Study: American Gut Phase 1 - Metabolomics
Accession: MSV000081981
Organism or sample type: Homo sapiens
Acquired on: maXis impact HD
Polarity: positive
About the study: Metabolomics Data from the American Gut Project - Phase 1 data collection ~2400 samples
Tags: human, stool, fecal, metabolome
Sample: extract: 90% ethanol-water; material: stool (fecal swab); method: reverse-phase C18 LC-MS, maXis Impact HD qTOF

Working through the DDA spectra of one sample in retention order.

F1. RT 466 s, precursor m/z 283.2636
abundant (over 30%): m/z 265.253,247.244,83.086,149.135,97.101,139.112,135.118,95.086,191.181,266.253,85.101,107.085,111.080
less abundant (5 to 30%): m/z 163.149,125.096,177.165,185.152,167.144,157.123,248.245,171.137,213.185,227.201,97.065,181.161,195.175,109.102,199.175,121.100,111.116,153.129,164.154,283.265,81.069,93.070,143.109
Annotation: Composition C18H35O2+; not identified further.
Annotated peaks: 283.265 precursor; 265.253 C18H33O+ (H2O lost); 227.201 C14H27O2+ (C4H8 lost); 213.185 C13H25O2+ (C5H10 lost); 195.175 C13H23O+ (C5H12O lost); 167.144 C11H19O+ (C7H16O lost); 157.123 C9H17O2+ (C9H18 lost); 139.112 C9H15O+ (C9H20O lost); 125.096 C8H13O+ (C10H22O lost); 111.080 C7H11O+ (C11H24O lost); 109.102 C8H13+ (C10H22O2 lost); 107.085 C8H11+ (C10H24O2 lost); 97.101 C7H13+ (C11H22O2 lost); 97.065 C6H9O+ (C12H26O lost); 95.086 C7H11+ (C11H24O2 lost); 93.070 C7H9+ (C11H26O2 lost); 85.101 C6H13+ (C12H22O2 lost); 83.086 C6H11+; 81.069 C6H9+

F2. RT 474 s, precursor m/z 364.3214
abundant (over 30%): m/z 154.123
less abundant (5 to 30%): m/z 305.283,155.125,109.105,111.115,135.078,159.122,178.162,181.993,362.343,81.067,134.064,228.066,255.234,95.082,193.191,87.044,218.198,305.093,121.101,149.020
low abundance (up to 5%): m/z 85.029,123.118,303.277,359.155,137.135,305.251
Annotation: Composition C23H42NO2+; not identified further.
Annotated peaks: 154.123 C9H16NO+; 123.118 C9H15+; 121.101 C9H13+; 87.044 C4H7O2+; 85.029 C4H5O2+

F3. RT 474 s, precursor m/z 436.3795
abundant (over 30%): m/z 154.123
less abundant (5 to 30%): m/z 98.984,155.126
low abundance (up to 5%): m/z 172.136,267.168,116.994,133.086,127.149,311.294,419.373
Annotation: Likely formula C27H49NO3 ([M+H]+, ion C27H50NO3+).
Annotated peaks: 154.123 C9H16NO+

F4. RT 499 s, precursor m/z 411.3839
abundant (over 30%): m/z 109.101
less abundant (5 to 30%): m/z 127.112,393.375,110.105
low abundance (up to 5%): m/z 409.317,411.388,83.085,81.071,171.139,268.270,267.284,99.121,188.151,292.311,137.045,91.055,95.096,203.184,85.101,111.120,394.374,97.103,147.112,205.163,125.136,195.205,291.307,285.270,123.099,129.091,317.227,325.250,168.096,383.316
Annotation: Composition C26H51O3+; not identified further.
Annotated peaks: 411.388 precursor; 127.112 C8H15O+; 109.101 C8H13+

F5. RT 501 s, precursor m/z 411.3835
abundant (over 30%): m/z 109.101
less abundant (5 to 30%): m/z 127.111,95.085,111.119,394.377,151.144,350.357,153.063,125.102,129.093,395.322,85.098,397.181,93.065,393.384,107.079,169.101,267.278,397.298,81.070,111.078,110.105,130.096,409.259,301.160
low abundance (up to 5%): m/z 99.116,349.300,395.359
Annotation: Composition C26H51O3+; not identified further.
Chance of each structure for C26H50O3 [M+H]+: 6% 4-(oxolan-2-yl)butan-2-yl octadecanoate, CCCCCCCCCCCCCCCCCC(=O)OC(C)CCC1CCCO1; 4% octyl (Z,12R)-12-hydroxyoctadec-9-enoate, CCCCCCCCOC(=O)CCCCCCCC=CCC(O)CCCCCC; 90% something else
Annotated peaks: 127.111 C8H15O+; 109.101 C8H13+; 95.085 C7H11+; 81.070 C6H9+
